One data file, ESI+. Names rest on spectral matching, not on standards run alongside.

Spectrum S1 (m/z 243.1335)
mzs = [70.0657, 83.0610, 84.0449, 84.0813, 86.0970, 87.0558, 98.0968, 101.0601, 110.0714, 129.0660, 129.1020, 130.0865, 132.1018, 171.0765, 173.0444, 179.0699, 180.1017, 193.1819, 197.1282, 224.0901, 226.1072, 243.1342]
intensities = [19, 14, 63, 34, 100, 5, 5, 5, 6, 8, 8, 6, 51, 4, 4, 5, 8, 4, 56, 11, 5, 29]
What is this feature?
The ion is C11H19N2O4+. Estimated probability 1.00. Retention 40 s.
Peaks:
- 70.0657 C4H8N+ loss of C7H11NO4
- 83.0610 C4H7N2+ loss of C7H12O4
- 84.0449 C4H6NO+ loss of C7H13NO3
- 84.0813 C5H10N+ loss of C6H9NO4
- 86.0970 C5H12N+ loss of C6H7NO4
- 87.0558 C3H7N2O+ loss of C8H12O3
- 98.0968 C6H12N+ loss of C5H7NO4
- 101.0601 C5H9O2+ loss of C6H10N2O2
- 129.0660 C5H9N2O2+ loss of C6H10O2
- 129.1020 C6H13N2O+ loss of C5H6O3
- 130.0865 C6H12NO2+ loss of C5H7NO2
- 132.1018 C6H14NO2+ loss of C5H5NO2
- 171.0765 C7H11N2O3+ loss of C4H8O
- 179.0699 C10H11O3+ loss of CH8N2O
- 180.1017 C10H14NO2+ loss of CH5NO2
- 197.1282 C10H17N2O2+ loss of CH2O2
- 226.1072 C11H16NO4+ loss of NH3
- 243.1342 C11H19N2O4+ (precursor)

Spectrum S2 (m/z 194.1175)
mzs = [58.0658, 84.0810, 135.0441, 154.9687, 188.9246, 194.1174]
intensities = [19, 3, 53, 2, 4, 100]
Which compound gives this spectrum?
The ion is C11H16NO2+. Estimated probability 1.00. Retention 99 s.
Ranked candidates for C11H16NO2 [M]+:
- (4-carboxyphenyl)methyl-trimethylazanium, C[N+](C)(C)Cc1ccc(C(=O)O)cc1: 0.31
- (3-carboxyphenyl)methyl-trimethylazanium, C[N+](C)(C)Cc1cccc(C(=O)O)c1: 0.05
- other: 0.64
Peaks:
- 58.0658 C3H8N+ loss of C8H8O2
- 84.0810 C5H10N+ loss of C6H6O2
- 135.0441 C8H7O2+ loss of C3H9N
- 194.1174 C11H16NO2+ (precursor)

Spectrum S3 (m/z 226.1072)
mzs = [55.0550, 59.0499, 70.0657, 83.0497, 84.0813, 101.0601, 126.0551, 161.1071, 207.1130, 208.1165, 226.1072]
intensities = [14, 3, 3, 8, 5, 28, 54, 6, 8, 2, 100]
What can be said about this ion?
Ion C11H16NO4+, likely [M+H]+ of C11H15NO4; structure open. Estimated probability 0.92. Retention 53 s.
Ranked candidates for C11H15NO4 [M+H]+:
- 5-(3-hydroxy-2-methyl-4-oxo-1-pyridinyl)pentanoic acid, Cc1c(O)c(=O)ccn1CCCCC(=O)O: 0.17
- Cc1cc(O)cc(=O)n1CCCCC(=O)O (in silico): 0.06
- other: 0.77
Peaks:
- 55.0550 C4H7+ loss of C7H9NO4
- 59.0499 C3H7O+ loss of C8H9NO3
- 70.0657 C4H8N+ loss of C7H8O4
- 83.0497 C5H7O+ loss of C6H9NO3
- 84.0813 C5H10N+ loss of C6H6O4
- 101.0601 C5H9O2+ loss of C6H7NO2
- 126.0551 C6H8NO2+ loss of C5H8O2
- 226.1072 C11H16NO4+ (precursor)

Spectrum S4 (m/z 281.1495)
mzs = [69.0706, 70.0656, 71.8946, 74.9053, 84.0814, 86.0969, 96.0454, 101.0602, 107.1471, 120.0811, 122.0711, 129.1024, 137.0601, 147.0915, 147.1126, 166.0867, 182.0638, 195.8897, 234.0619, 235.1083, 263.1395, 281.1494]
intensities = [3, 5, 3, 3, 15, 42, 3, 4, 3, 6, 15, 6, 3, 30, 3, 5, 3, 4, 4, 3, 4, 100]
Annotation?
Ion formula probably C14H21N2O4+. Estimated probability 0.65. Retention 73 s.
Peaks:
- 69.0706 C5H9+
- 70.0656 C4H8N+
- 84.0814 C5H10N+ loss of C9H11NO4
- 86.0969 C5H12N+ loss of C9H9NO4
- 96.0454 C5H6NO+ loss of C9H15NO3
- 101.0602 C5H9O2+ loss of C9H12N2O2
- 120.0811 C8H10N+ loss of C6H11NO4
- 129.1024 C6H13N2O+ loss of C8H8O3
- 137.0601 C8H9O2+ loss of C6H12N2O2
- 147.0915 C9H11N2+ loss of C5H10O4
- 147.1126 C6H15N2O2+ loss of C8H6O2
- 166.0867 C9H12NO2+ loss of C5H9NO2
- 235.1083 C12H15N2O3+ loss of C2H6O
- 263.1395 C14H19N2O3+ loss of H2O
- 281.1494 C14H21N2O4+ (precursor)

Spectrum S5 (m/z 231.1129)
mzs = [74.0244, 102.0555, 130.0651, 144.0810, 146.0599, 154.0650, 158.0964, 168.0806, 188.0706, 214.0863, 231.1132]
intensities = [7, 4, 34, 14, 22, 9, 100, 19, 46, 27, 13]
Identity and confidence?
Putatively Tetrahydroharman-3-carboxylic acid (C13H14N2O2, [M+H]+): CC1NC(C(=O)O)Cc2c1[nH]c1ccccc21. Retention 107 s.
Peaks:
- 74.0244 C2H4NO2+ loss of C11H11N
- 102.0555 C4H8NO2+ loss of C9H7N
- 130.0651 C9H8N+ indolylmethyl (quinolinium)
- 144.0810 C10H10N+ loss of C3H5NO2
- 146.0599 C9H8NO+ loss of C4H7NO
- 154.0650 C11H8N+ loss of C2H7NO2
- 158.0964 C11H12N+ loss of C2H3NO2
- 168.0806 C12H10N+ loss of CH5NO2
- 188.0706 C11H10NO2+ loss of C2H5N
- 214.0863 C13H12NO2+ loss of NH3
- 231.1132 C13H15N2O2+ (precursor)

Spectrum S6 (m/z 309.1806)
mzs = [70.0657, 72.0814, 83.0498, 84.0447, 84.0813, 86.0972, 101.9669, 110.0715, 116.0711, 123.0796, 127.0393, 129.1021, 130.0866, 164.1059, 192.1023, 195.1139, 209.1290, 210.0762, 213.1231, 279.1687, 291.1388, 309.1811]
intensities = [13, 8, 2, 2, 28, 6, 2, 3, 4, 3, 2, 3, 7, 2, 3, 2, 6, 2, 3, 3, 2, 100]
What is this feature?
The ion is C16H25N2O4+. Estimated probability 0.98. Retention 40 s.
Peaks:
- 70.0657 C4H8N+
- 72.0814 C4H10N+
- 83.0498 C5H7O+
- 84.0447 C4H6NO+
- 84.0813 C5H10N+
- 86.0972 C5H12N+
- 116.0711 C5H10NO2+ loss of C11H15NO2
- 127.0393 C6H7O3+ loss of C10H18N2O
- 129.1021 C6H13N2O+ loss of C10H12O3
- 130.0866 C6H12NO2+ loss of C10H13NO2
- 192.1023 C11H14NO2+ loss of C5H11NO2
- 195.1139 C10H15N2O2+ loss of C6H10O2
- 209.1290 C11H17N2O2+ loss of C5H8O2
- 210.0762 C10H12NO4+ loss of C6H13N
- 213.1231 C10H17N2O3+ loss of C6H8O
- 309.1811 C16H25N2O4+ (precursor)

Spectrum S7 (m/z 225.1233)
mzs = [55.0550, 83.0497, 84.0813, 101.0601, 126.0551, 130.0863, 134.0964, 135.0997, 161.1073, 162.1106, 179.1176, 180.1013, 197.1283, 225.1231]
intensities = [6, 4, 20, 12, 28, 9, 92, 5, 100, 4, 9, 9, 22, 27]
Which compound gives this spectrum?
The ion is C11H17N2O3+. Estimated probability 0.98. Retention 67 s.
Peaks:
- 55.0550 C4H7+ loss of C7H10N2O3
- 83.0497 C5H7O+ loss of C6H10N2O2
- 84.0813 C5H10N+ loss of C6H7NO3
- 101.0601 C5H9O2+ loss of C6H8N2O
- 126.0551 C6H8NO2+ loss of C5H9NO
- 130.0863 C6H12NO2+ loss of C5H5NO
- 134.0964 C9H12N+ loss of C2H5NO3
- 161.1073 C10H13N2+ loss of CH2O2 + H2O
- 179.1176 C10H15N2O+ loss of CH2O2
- 180.1013 C10H14NO2+ loss of CH3NO
- 197.1283 C10H17N2O2+ loss of CO
- 225.1231 C11H17N2O3+ (precursor)

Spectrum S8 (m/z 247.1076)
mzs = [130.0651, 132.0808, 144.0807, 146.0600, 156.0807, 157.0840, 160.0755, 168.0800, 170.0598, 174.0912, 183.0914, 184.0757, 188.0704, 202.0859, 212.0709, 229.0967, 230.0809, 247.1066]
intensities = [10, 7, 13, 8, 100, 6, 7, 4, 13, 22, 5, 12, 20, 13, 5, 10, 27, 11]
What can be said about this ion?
Ion C13H15N2O3+, likely [M+H]+ of C13H14N2O3; structure open. Estimated probability 0.95. Retention 82 s.
Ranked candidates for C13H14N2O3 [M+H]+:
- O=C(O)C1Cc2c([nH]c3ccccc23)C(CO)N1: 0.43
- 2-amino-5-(1H-indol-3-yl)-4-oxopentanoic acid, NC(CC(=O)Cc1c[nH]c2ccccc12)C(=O)O: 0.04
- other: 0.53
Peaks:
- 130.0651 C9H8N+ loss of C4H7NO3
- 132.0808 C9H10N+ loss of C4H5NO3
- 144.0807 C10H10N+ loss of C3H5NO3
- 146.0600 C9H8NO+ loss of C4H7NO2
- 156.0807 C11H10N+ loss of C2H5NO3
- 160.0755 C10H10NO+ loss of C3H5NO2
- 170.0598 C11H8NO+ loss of C2H7NO2
- 174.0912 C11H12NO+ loss of C2H3NO2
- 183.0914 C12H11N2+ loss of CH2O2 + H2O
- 184.0757 C12H10NO+ loss of CH5NO2
- 188.0704 C11H10NO2+ loss of C2H5NO
- 202.0859 C12H12NO2+ loss of CH3NO
- 212.0709 C13H10NO2+ loss of H2O + NH3
- 229.0967 C13H13N2O2+ loss of H2O
- 230.0809 C13H12NO3+ loss of NH3
- 247.1066 C13H15N2O3+ (precursor)

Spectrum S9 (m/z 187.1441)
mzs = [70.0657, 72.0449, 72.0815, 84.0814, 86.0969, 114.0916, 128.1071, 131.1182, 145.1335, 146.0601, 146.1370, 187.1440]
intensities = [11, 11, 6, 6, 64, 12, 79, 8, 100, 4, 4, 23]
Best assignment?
Ion C9H19N2O2+, likely [M+H]+ of C9H18N2O2; structure open. Estimated probability 0.96. Retention 40 s.
Ranked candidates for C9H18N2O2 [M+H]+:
- N-(5-acetamidopentyl)acetamide, CC(=O)NCCCCCNC(C)=O: 0.14
- N-(4-acetamidobutyl)propanamide, CCC(=O)NCCCCNC(C)=O (in silico): 0.05
- other: 0.81
Peaks:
- 70.0657 C4H8N+ loss of C5H11NO2
- 72.0449 C3H6NO+ loss of C6H13NO
- 72.0815 C4H10N+ loss of C5H9NO2
- 84.0814 C5H10N+ loss of C4H9NO2
- 86.0969 C5H12N+ loss of C4H7NO2
- 114.0916 C6H12NO+ loss of C3H7NO
- 128.1071 C7H14NO+ loss of C2H5NO
- 131.1182 C6H15N2O+ loss of C3H4O
- 145.1335 C7H17N2O+ loss of C2H2O
- 187.1440 C9H19N2O2+ (precursor)

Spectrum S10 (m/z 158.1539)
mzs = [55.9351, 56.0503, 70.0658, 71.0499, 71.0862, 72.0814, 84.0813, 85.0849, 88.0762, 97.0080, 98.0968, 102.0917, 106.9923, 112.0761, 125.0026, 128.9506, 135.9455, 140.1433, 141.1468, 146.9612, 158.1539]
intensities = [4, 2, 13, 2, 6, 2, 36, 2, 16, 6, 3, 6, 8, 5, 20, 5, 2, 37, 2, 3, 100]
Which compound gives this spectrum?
Ion C9H20NO+, likely [M+H]+ of C9H19NO; structure open. Estimated probability 0.97. Retention 45 s.
Peaks:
- 56.0503 C3H6N+ loss of C6H14O
- 70.0658 C4H8N+ loss of C5H12O
- 71.0499 C4H7O+ loss of C5H13N
- 71.0862 C5H11+ loss of C4H9NO
- 72.0814 C4H10N+ loss of C5H10O
- 84.0813 C5H10N+ loss of C4H10O
- 88.0762 C4H10NO+ loss of C5H10
- 98.0968 C6H12N+ loss of C3H8O
- 102.0917 C5H12NO+ loss of C4H8
- 140.1433 C9H18N+ loss of H2O
- 158.1539 C9H20NO+ (precursor)

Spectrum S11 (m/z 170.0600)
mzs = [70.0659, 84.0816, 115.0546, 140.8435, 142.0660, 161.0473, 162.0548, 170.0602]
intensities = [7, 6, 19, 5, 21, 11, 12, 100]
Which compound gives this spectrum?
The ion is C11H8NO+. Estimated probability 1.00. Retention 84 s.
Ranked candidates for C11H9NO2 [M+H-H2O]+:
- Indoleacrylic acid, O=C(O)C=Cc1c[nH]c2ccccc12: 0.30
- 3-amino-2-naphthoic acid, Nc1cc2ccccc2cc1C(=O)O: 0.05
- other: 0.65
Peaks:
- 115.0546 C9H7+ loss of C2HNO
- 142.0660 C10H8N+ loss of CO
- 170.0602 C11H8NO+ (precursor)

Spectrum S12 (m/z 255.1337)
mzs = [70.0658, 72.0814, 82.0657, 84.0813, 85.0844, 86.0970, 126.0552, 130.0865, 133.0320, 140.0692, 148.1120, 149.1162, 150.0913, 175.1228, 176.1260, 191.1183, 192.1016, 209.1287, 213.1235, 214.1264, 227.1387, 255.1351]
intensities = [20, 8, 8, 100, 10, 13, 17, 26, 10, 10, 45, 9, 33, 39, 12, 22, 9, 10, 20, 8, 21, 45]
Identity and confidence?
Ion C12H19N2O4+, likely [M+H]+ of C12H18N2O4; structure open. Estimated probability 0.82. Retention 42 s.
Peaks:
- 70.0658 C4H8N+ loss of C8H11NO4
- 72.0814 C4H10N+ loss of C8H9NO4
- 82.0657 C5H8N+ loss of C7H11NO4
- 84.0813 C5H10N+ loss of C7H9NO4
- 86.0970 C5H12N+ loss of C7H7NO4
- 126.0552 C6H8NO2+ loss of C6H11NO2
- 130.0865 C6H12NO2+ loss of C6H7NO2
- 148.1120 C10H14N+ loss of C2H5NO4
- 150.0913 C9H12NO+ loss of C3H7NO3
- 175.1228 C11H15N2+ loss of CH4O4
- 191.1183 C11H15N2O+ loss of CH2O2 + H2O
- 192.1016 C11H14NO2+ loss of CH5NO2
- 209.1287 C11H17N2O2+ loss of CH2O2
- 213.1235 C10H17N2O3+ loss of C2H2O
- 227.1387 C11H19N2O3+ loss of CO
- 255.1351 C12H19N2O4+ (precursor)

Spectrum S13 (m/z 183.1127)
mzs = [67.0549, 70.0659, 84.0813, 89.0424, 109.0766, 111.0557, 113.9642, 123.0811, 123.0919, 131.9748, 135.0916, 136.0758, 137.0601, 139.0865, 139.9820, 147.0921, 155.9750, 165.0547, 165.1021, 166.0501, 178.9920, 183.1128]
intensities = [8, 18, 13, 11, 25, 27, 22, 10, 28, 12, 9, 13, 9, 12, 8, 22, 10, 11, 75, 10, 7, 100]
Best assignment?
The ion is C9H15N2O2+. Estimated probability 0.97. Retention 48 s.
Peaks:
- 67.0549 C5H7+ loss of C4H8N2O2
- 70.0659 C4H8N+ loss of C5H7NO2
- 84.0813 C5H10N+ loss of C4H5NO2
- 109.0766 C6H9N2+ loss of C3H6O2
- 111.0557 C5H7N2O+ loss of C4H8O
- 123.0811 C8H11O+ loss of CH4N2O
- 123.0919 C7H11N2+ loss of C2H4O2
- 135.0916 C8H11N2+ loss of CH4O2
- 136.0758 C8H10NO+ loss of CH5NO
- 137.0601 C8H9O2+ loss of CH6N2
- 139.0865 C7H11N2O+ loss of C2H4O
- 147.0921 C9H11N2+ loss of 2 H2O
- 165.1021 C9H13N2O+ loss of H2O
- 183.1128 C9H15N2O2+ (precursor)

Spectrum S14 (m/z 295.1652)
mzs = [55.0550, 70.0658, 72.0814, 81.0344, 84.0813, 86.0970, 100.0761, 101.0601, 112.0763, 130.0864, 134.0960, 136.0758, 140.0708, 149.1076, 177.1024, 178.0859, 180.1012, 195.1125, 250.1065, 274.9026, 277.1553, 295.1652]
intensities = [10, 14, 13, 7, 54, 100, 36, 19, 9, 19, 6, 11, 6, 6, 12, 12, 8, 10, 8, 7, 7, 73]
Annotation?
Ion C15H23N2O4+, likely [M+H]+ of C15H22N2O4; structure open. Estimated probability 0.91. Retention 65 s.
Ranked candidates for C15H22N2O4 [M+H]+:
- 2-(6-aminohexanoylamino)-3-(4-hydroxyphenyl)propanoic acid, NCCCCCC(=O)NC(Cc1ccc(O)cc1)C(=O)O: 0.06
- H-Leu-Tyr-OH, CC(C)CC(N)C(=O)NC(Cc1ccc(O)cc1)C(=O)O: 0.04
- other: 0.90
Peaks:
- 55.0550 C4H7+
- 70.0658 C4H8N+
- 72.0814 C4H10N+
- 81.0344 C5H5O+
- 84.0813 C5H10N+
- 86.0970 C5H12N+
- 100.0761 C5H10NO+ loss of C10H13NO3
- 101.0601 C5H9O2+ loss of C10H14N2O2
- 112.0763 C6H10NO+ loss of C9H13NO3
- 130.0864 C6H12NO2+ loss of C9H11NO2
- 134.0960 C9H12N+ loss of C6H11NO4
- 136.0758 C8H10NO+ loss of C7H13NO3
- 140.0708 C7H10NO2+ loss of C8H13NO2
- 149.1076 C9H13N2+ loss of C6H10O4
- 177.1024 C10H13N2O+ loss of C5H10O3
- 178.0859 C10H12NO2+ loss of C5H11NO2
- 195.1125 C10H15N2O2+ loss of C5H8O2
- 277.1553 C15H21N2O3+ loss of H2O
- 295.1652 C15H23N2O4+ (precursor)

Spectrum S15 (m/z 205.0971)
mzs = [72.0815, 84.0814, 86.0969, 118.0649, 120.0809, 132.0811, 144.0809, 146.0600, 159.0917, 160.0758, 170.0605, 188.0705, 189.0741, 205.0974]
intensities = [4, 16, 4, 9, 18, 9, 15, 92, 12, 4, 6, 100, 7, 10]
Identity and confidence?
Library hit: Tryptophan; C11H12N2O2; [M+H]+; c12ccccc1[nH]cc2CC(N)C(=O)O. Could also be O=C(O)CNCc1c[nH]c2ccccc12. Retention 47 s.
Peaks:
- 118.0649 C8H8N+ loss of C3H5NO2
- 132.0811 C9H10N+ loss of C2H3NO2
- 144.0809 C10H10N+ loss of CH3NO2
- 146.0600 C9H8NO+ loss of C2H5NO
- 159.0917 C10H11N2+ loss of CH2O2
- 160.0758 C10H10NO+ loss of CH3NO
- 170.0605 C11H8NO+ loss of H2O + NH3
- 188.0705 C11H10NO2+ loss of NH3
- 205.0974 C11H13N2O2+ (precursor)

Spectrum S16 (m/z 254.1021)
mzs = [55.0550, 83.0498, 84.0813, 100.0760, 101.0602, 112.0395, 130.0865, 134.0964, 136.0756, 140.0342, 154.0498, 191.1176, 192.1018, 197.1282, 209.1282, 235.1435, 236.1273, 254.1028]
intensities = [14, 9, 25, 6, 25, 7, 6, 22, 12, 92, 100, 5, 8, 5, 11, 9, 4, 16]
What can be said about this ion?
The ion is C12H16NO5+. Estimated probability 0.99. Retention 57 s.
Peaks:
- 55.0550 C4H7+ loss of C8H9NO5
- 83.0498 C5H7O+ loss of C7H9NO4
- 84.0813 C5H10N+ loss of C7H6O5
- 100.0760 C5H10NO+ loss of C7H6O4
- 101.0602 C5H9O2+ loss of C7H7NO3
- 112.0395 C5H6NO2+ loss of C7H10O3
- 130.0865 C6H12NO2+ loss of C6H4O3
- 134.0964 C9H12N+ loss of C3H4O5
- 136.0756 C8H10NO+ loss of C4H6O4
- 140.0342 C6H6NO3+ loss of C6H10O2
- 154.0498 C7H8NO3+ loss of C5H8O2
- 192.1018 C11H14NO2+ loss of CH2O3
- 254.1028 C12H16NO5+ (precursor)

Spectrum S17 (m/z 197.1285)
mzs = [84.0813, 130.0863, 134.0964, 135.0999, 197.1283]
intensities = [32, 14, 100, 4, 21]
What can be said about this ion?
The ion is C10H17N2O2+. Estimated probability 1.00. Retention 79 s.
Peaks:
- 84.0813 C5H10N+ loss of C5H7NO2
- 130.0863 C6H12NO2+ loss of C4H5N
- 134.0964 C9H12N+ loss of CH5NO2
- 197.1283 C10H17N2O2+ (precursor)

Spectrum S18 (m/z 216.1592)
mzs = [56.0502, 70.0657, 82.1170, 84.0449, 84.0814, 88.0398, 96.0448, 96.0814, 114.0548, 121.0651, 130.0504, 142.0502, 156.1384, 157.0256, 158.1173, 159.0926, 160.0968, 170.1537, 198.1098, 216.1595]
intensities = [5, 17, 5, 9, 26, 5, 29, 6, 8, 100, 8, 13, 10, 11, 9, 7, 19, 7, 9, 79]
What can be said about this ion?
Ion C11H22NO3+, likely [M+H]+ of C11H21NO3; structure open. Estimated probability 0.83. Retention 52 s.
Ranked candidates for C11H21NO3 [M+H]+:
- CC(=O)CC(C)NC(CC(C)C)C(=O)O: 0.07
- CCC=CCCCNC(C(=O)O)C(C)O: 0.05
- CCC(C)C(NC(C)CC(C)=O)C(=O)O: 0.03
- other: 0.85
Peaks:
- 56.0502 C3H6N+ loss of C8H16O3
- 70.0657 C4H8N+ loss of C7H14O3
- 84.0449 C4H6NO+ loss of C7H16O2
- 84.0814 C5H10N+ loss of C6H12O3
- 88.0398 C3H6NO2+ loss of C8H16O
- 96.0448 C5H6NO+ loss of C6H16O2
- 96.0814 C6H10N+ loss of C5H12O3
- 114.0548 C5H8NO2+ loss of C6H14O
- 121.0651 C8H9O+ loss of C3H13NO2
- 130.0504 C5H8NO3+ loss of C6H14
- 156.1384 C9H18NO+ loss of C2H4O2
- 158.1173 C8H16NO2+ loss of C3H6O
- 160.0968 C7H14NO3+ loss of C4H8
- 170.1537 C10H20NO+ loss of CH2O2
- 216.1595 C11H22NO3+ (precursor)

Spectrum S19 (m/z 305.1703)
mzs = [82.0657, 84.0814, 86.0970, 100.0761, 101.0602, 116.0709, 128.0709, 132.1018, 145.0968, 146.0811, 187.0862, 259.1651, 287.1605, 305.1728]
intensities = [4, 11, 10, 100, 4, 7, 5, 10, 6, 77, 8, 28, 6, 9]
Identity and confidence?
Ion C13H25N2O6+, likely [M+H]+ of C13H24N2O6; structure open. Estimated probability 0.99. Retention 53 s.
Ranked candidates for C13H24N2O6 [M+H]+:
- CCC(C)C(NC(=O)C(NC(C)C(=O)O)C(C)O)C(=O)O (in silico): 0.05
- CCC(C)C(NC(=O)C(C)NC(C(=O)O)C(C)O)C(=O)O (in silico): 0.05
- other: 0.90
Peaks:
- 82.0657 C5H8N+
- 84.0814 C5H10N+
- 86.0970 C5H12N+
- 100.0761 C5H10NO+
- 101.0602 C5H9O2+
- 116.0709 C5H10NO2+ loss of C8H15NO4
- 128.0709 C6H10NO2+ loss of C7H15NO4
- 132.1018 C6H14NO2+ loss of C7H11NO4
- 145.0968 C6H13N2O2+ loss of C7H12O4
- 146.0811 C6H12NO3+ loss of C7H13NO3
- 187.0862 C11H11N2O+ loss of C2H14O5
- 259.1651 C12H23N2O4+ loss of CH2O2
- 287.1605 C13H23N2O5+ loss of H2O
- 305.1728 C13H25N2O6+ (precursor)

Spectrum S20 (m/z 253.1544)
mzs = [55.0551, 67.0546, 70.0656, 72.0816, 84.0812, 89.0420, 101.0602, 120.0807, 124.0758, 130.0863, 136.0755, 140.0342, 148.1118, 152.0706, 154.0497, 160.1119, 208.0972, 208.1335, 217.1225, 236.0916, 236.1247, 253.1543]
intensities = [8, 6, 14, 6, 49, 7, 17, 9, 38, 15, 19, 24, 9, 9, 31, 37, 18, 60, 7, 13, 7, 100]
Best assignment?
Ion formula probably C13H21N2O3+. Estimated probability 0.57. Retention 65 s.
Peaks:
- 55.0551 C4H7+ loss of C9H14N2O3
- 67.0546 C5H7+ loss of C8H14N2O3
- 70.0656 C4H8N+ loss of C9H13NO3
- 72.0816 C4H10N+ loss of C9H11NO3
- 84.0812 C5H10N+ loss of C8H11NO3
- 101.0602 C5H9O2+ loss of C8H12N2O
- 120.0807 C8H10N+ loss of C5H11NO3
- 124.0758 C7H10NO+ loss of C6H11NO2
- 130.0863 C6H12NO2+ loss of C7H9NO
- 136.0755 C8H10NO+ loss of C5H11NO2
- 140.0342 C6H6NO3+ loss of C7H15N
- 148.1118 C10H14N+ loss of C3H7NO3
- 152.0706 C8H10NO2+ loss of C5H11NO
- 154.0497 C7H8NO3+ loss of C6H13N
- 160.1119 C11H14N+ loss of C2H7NO3
- 208.0972 C11H14NO3+ loss of C2H7N
- 208.1335 C12H18NO2+ loss of CH3NO
- 253.1543 C13H21N2O3+ (precursor)

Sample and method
Species: Rattus norvegicus
Acquired on: Q Exactive
Treatment: prebiotic diet (GOS and polydextrose)
Method: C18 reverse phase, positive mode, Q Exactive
Time: time point 1
Strain: Sprague Dawley
Latitude and longitude as deposited: 42.06 N, 87.67 W
Material: feces
Extract: methanol-water methanol-water (1:1)
Project: ONR Primary - Stool and Plasma
